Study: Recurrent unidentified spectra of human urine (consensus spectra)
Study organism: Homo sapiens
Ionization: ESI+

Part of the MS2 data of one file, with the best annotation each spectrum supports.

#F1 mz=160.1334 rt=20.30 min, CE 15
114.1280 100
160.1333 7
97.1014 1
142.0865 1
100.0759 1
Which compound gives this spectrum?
The ion is C8H18NO2+. Likely class: Carboxylic acids and derivatives. Estimated probability 1.00.
Fragment ions: 114.1280 C7H16N+ | 160.1333 C8H18NO2+ (precursor)

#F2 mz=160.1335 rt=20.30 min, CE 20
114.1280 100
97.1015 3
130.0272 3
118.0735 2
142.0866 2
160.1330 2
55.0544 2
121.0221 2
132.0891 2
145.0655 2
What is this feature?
The ion is C8H18NO2+. Likely class: Carboxylic acids and derivatives. Estimated probability 1.00.
Fragment ions: 114.1280 C7H16N+ | 160.1330 C8H18NO2+ (precursor)

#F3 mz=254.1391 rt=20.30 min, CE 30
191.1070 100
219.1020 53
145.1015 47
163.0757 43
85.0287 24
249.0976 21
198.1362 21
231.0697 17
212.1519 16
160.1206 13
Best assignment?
Ion C13H20NO4+, likely [M+NH4]+ of C13H16O4; structure open. Estimated probability 0.94.
Fragment ions: 85.0287 C4H5O2+ | 145.1015 C11H13+ | 163.0757 C10H11O2+ | 191.1070 C12H15O2+ | 219.1020 C13H15O3+

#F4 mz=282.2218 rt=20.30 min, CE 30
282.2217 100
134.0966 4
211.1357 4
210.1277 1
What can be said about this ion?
The ion is C20H28N+. Estimated probability 0.99.
Fragment ions: 134.0966 C9H12N+ | 210.1277 C15H16N+ | 211.1357 C15H17N+• | 282.2217 C20H28N+ (precursor)

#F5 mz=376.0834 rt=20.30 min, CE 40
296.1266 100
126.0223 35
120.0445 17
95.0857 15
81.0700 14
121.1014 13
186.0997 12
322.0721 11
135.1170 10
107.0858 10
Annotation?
Ion C16H19NNaO6S+, likely [M+Na]+ of C16H19NO6S; structure open. This ion alone may not settle the call. Estimated probability 0.92.
Fragment ions: 81.0700 C6H9+ | 95.0857 C7H11+ | 107.0858 C8H11+ | 120.0445 C7H6NO+ | 121.1014 C9H13+ | 126.0223 C2H8NO3S+ | 135.1170 C10H15+ | 296.1266 C16H19NNaO3+ | 322.0721 C13H17NNaO5S+

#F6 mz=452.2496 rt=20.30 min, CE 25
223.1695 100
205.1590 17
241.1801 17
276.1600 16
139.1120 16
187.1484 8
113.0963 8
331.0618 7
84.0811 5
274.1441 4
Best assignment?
Ion C20H38NO10+, likely [M+NH4]+ of C20H34O10; structure open. Estimated probability 0.97.
Fragment ions: 113.0963 C7H13O+ | 139.1120 C9H15O+ | 187.1484 C14H19+ | 205.1590 C14H21O+ | 223.1695 C14H23O2+ | 241.1801 C14H25O3+

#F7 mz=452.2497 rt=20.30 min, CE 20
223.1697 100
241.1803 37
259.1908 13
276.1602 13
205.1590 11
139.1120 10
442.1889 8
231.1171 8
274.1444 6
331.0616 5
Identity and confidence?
Ion C20H38NO10+, likely [M+NH4]+ of C20H34O10; structure open. Estimated probability 0.96.
Fragment ions: 139.1120 C9H15O+ | 205.1590 C14H21O+ | 223.1697 C14H23O2+ | 231.1171 C18H15+ | 241.1803 C14H25O3+ | 259.1908 C14H27O4+

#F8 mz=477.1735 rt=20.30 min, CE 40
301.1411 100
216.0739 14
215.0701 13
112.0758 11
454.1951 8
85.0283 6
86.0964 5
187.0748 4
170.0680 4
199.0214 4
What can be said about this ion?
Ion C22H30NaO10+, likely [M+Na]+ of C22H30O10; structure open. Estimated probability 0.97.
Fragment ions: 85.0283 C4H5O2+ | 187.0748 C12H11O2+ | 215.0701 C13H11O3+ | 301.1411 C16H22NaO4+

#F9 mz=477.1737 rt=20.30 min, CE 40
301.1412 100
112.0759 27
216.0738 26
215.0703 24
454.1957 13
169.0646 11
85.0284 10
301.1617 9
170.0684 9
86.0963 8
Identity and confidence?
Ion C22H30NaO10+, likely [M+Na]+ of C22H30O10; structure open. Estimated probability 0.96.
Fragment ions: 85.0284 C4H5O2+ | 169.0646 C12H9O+ | 215.0703 C13H11O3+ | 301.1412 C16H22NaO4+

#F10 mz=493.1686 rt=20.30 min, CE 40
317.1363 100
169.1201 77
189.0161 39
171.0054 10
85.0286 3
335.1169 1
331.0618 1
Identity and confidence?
Ion C22H30NaO11+, likely [M+Na]+ of C22H30O11; structure open. Estimated probability 0.97.
Candidates for C22H30O11 [M+Na]+, with the chance of each: CCC(CCC(C)O)COC(=O)c1ccccc1C(=O)OC1OC(C(=O)O)C(O)C(O)C1O (in silico): 0.17 | other: 0.83
Fragment ions: 169.1201 C8H18NaO2+ | 189.0161 C8H6NaO4+ | 317.1363 C16H22NaO5+

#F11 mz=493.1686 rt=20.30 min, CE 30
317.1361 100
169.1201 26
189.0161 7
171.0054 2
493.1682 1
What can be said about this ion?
Ion C22H30NaO11+, likely [M+Na]+ of C22H30O11; structure open. Estimated probability 0.98.
Candidates for C22H30O11 [M+Na]+, with the chance of each: CCC(CCC(C)O)COC(=O)c1ccccc1C(=O)OC1OC(C(=O)O)C(O)C(O)C1O (in silico): 0.17 | other: 0.83
Fragment ions: 169.1201 C8H18NaO2+ | 189.0161 C8H6NaO4+ | 317.1361 C16H22NaO5+ | 493.1682 C22H30NaO11+ (precursor)

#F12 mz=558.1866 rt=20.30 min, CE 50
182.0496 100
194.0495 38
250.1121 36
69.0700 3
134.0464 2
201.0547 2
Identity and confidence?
The ion is C22H32N5O10S+. Likely class: Purine nucleosides. Estimated probability 0.96.
Fragment ions: 182.0496 C6H8N5S+ | 194.0495 C7H8N5S+
